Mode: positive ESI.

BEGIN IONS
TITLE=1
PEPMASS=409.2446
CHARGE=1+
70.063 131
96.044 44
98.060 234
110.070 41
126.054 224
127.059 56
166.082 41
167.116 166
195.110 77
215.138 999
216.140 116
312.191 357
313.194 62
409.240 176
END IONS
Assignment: C20H33N4O5+; most likely C20H32N4O5 as [M+H]+. No structure assigned. Class: Polypeptides. Confidence 0.97. Retention 87 s.
Possible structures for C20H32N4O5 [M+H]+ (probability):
  CC(C)C(NC(=O)C1CCCN1C(=O)C1CCCN1C(=O)C1CCCN1)C(=O)O (in silico) (0.22)
  something else (0.78)
Peaks:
  409.240: precursor
  215.138: C10H19N2O3+
  195.110: C10H15N2O2+
  167.116: C9H15N2O+
  126.054: C6H8NO2+
  110.070: C5H8N3+
  98.060: C5H8NO+
  96.044: C5H6NO+
  70.063: C4H8N+

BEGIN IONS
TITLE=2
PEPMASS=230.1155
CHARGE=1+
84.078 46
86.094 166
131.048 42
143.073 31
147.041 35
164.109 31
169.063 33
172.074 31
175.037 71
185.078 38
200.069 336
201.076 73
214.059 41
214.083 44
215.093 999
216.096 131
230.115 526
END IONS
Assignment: C14H16NO2+; most likely C14H15NO2 as [M+H]+. No structure assigned. Confidence 0.95. Retention 38 s.
Peaks:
  230.115: precursor
  214.083: C13H12NO2+
  200.069: C12H10NO2+
  131.048: C9H7O+

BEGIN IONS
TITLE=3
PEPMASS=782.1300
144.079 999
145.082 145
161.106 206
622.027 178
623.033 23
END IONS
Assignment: Unassigned. Retention 65 s.

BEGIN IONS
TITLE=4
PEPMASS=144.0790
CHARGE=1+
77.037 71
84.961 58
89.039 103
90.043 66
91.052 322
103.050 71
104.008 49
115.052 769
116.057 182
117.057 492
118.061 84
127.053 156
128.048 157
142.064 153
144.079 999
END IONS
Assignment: The ion is C10H10N+. Class: Indoles and derivatives. Confidence 1.00. Retention 64 s.
Peaks:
  144.079: precursor
  128.048: C9H6N+
  127.053: C10H7+
  115.052: C9H7+
  91.052: C7H7+
  89.039: C7H5+
  77.037: C6H5+

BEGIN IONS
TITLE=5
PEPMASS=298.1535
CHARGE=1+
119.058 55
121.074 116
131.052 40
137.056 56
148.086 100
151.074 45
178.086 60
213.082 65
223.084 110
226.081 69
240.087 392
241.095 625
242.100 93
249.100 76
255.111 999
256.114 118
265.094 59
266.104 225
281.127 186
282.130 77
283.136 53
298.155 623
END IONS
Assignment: C17H20N3O2+; most likely C17H19N3O2 as [M+H]+. No structure assigned. Confidence 0.79. Retention 77 s.
Peaks:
  298.155: precursor
  281.127: C17H17N2O2+
  255.111: C15H15N2O2+
  249.100: C16H13N2O+
  241.095: C14H13N2O2+
  223.084: C14H11N2O+
  178.086: C10H12NO2+
  151.074: C9H11O2+
  148.086: C8H10N3+
  121.074: C7H9N2+

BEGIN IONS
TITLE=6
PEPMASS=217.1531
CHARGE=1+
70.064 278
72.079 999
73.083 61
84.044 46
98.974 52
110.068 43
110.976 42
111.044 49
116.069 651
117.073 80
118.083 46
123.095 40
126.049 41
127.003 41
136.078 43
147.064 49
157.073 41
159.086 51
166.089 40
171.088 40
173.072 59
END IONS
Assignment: C10H21N2O3+; most likely C10H20N2O3 as [M+H]+. No structure assigned. Class: Carboxylic acids and derivatives. Confidence 0.94. Retention 25 s.
Possible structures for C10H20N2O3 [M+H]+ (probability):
  Valylvaline, CC(C)C(N)C(=O)NC(C(=O)O)C(C)C (0.16)
  something else (0.84)
Peaks:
  116.069: C5H10NO2+
  111.044: C6H7O2+
  84.044: C4H6NO+
  72.079: C4H10N+
  70.064: C4H8N+

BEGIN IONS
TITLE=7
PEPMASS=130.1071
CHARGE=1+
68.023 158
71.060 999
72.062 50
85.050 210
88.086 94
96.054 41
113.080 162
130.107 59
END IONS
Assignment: C4H12N5+; most likely C4H11N5 as [M+H]+. No structure assigned. Class: Organonitrogen compounds. Confidence 1.00. Retention 14 s.
Peaks:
  130.107: precursor
  113.080: C4H9N4+
  88.086: C3H10N3+
  71.060: C3H7N2+

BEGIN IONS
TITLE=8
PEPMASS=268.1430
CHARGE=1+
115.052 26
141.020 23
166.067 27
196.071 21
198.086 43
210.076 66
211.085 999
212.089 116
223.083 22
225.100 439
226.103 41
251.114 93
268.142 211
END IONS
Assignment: C16H18N3O+; most likely C16H17N3O as [M+H]+. No structure assigned. Confidence 0.96. Retention 143 s.
Possible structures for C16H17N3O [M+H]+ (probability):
  Oc1cnc2c(c1)Cc1ccccc1C1CNCCN21 (in silico) (0.17)
  something else (0.83)
Peaks:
  268.142: precursor
  251.114: C16H15N2O+
  225.100: C14H13N2O+
  211.085: C13H11N2O+

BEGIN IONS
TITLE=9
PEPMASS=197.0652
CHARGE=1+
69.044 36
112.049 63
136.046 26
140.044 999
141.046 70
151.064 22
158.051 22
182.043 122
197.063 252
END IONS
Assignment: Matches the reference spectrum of 1,7-dimethyluric acid. Formula C7H8N4O3, ion [M+H]+, structure Cn1c(=O)[nH]c2[nH]c(=O)n(C)c2c1=O. (Imidazopyrimidines). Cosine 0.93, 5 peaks. Retention 49 s.
Peaks:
  197.063: precursor
  140.044: C5H6N3O2+
  112.049: C4H6N3O+
  69.044: C3H5N2+

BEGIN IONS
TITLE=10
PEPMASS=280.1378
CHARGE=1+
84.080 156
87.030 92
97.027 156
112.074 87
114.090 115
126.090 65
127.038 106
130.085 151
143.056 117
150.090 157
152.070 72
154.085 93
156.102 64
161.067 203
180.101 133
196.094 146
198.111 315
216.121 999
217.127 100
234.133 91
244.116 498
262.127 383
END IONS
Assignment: C11H22NO7+; most likely C11H21NO7 as [M+H]+. No structure assigned. Class: Carboxylic acids and derivatives. Confidence 0.97. Retention 16 s.
Possible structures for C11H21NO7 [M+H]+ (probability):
  CC(C)C(NCC(=O)C(O)C(O)C(O)CO)C(=O)O (0.22)
  N-(1-Deoxy-1-fructosyl)valine, CC(C)C(NCC1(O)OC(CO)C(O)C1O)C(=O)O (0.20)
  N-(1-deoxy-fructopyranos-1-yl)-valine betaine, CC(C)C(NCC1(O)OCC(O)C(O)C1O)C(=O)O (0.19)
  CC(C)C(NC(C=O)C(O)C(O)C(O)CO)C(=O)O (0.08)
  something else (0.31)
Peaks:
  262.127: C11H20NO6+
  244.116: C11H18NO5+
  234.133: C10H20NO5+
  216.121: C10H18NO4+
  198.111: C10H16NO3+
  196.094: C10H14NO3+
  180.101: C10H14NO2+
  156.102: C8H14NO2+
  154.085: C8H12NO2+
  152.070: C8H10NO2+
  150.090: C9H12NO+
  130.085: C6H12NO2+
  127.038: C6H7O3+
  126.090: C7H12NO+
  114.090: C6H12NO+
  112.074: C6H10NO+
  97.027: C5H5O2+
  84.080: C5H10N+

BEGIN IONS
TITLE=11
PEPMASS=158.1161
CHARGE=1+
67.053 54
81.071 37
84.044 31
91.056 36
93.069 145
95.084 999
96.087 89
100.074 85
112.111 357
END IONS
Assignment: C8H16NO2+; most likely C8H15NO2 as [M+H]+. No structure assigned. Class: Carboxylic acids and derivatives. Confidence 0.93. Retention 33 s.
Possible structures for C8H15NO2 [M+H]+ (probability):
  2-aminooct-7-enoic acid, C=CCCCCC(N)C(=O)O (0.19)
  NC(C(=O)O)C1CCCCC1 (0.08)
  tranexamic acid, NCC1CCC(C(=O)O)CC1 (0.07)
  something else (0.66)
Peaks:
  112.111: C7H14N+
  100.074: C5H10NO+
  95.084: C7H11+
  93.069: C7H9+
  67.053: C5H7+

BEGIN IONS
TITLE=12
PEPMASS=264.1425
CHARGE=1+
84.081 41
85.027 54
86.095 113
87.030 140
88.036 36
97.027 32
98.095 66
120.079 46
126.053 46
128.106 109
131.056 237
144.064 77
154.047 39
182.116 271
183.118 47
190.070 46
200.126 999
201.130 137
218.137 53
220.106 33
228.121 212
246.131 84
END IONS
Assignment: C11H22NO6+; most likely C11H21NO6 as [M+H]+. No structure assigned. Class: Carboxylic acids and derivatives. Confidence 0.98. Retention 23 s.
Possible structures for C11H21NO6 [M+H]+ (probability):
  CC(C)CC(NCC(=O)C(O)C(O)CO)C(=O)O (0.19)
  CC(C)CC(NCC1(O)OCC(O)C1O)C(=O)O (in silico) (0.16)
  something else (0.65)
Peaks:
  246.131: C11H20NO5+
  228.121: C11H18NO4+
  218.137: C10H20NO4+
  200.126: C10H18NO3+
  190.070: C7H12NO5+
  182.116: C10H16NO2+
  144.064: C6H10NO3+
  128.106: C7H14NO+
  126.053: C6H8NO2+
  120.079: C8H10N+
  98.095: C6H12N+
  86.095: C5H12N+
  85.027: C4H5O2+
  84.081: C5H10N+

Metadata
Sample origin: Homo sapiens
Mass spectrometer: maXis
Preparation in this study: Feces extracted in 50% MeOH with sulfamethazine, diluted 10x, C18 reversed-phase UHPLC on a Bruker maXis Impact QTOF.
Sample metadata: clinical group: HIV infection with opioid and methamphetamine addiction; extract: 50% methanol; material: feces; method: C18 RP-UHPLC, Bruker maXis Impact; treatment: no buffer
Title: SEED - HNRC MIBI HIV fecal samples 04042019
Keywords: CMI, SEED, HIV, fecal, Human
Accession: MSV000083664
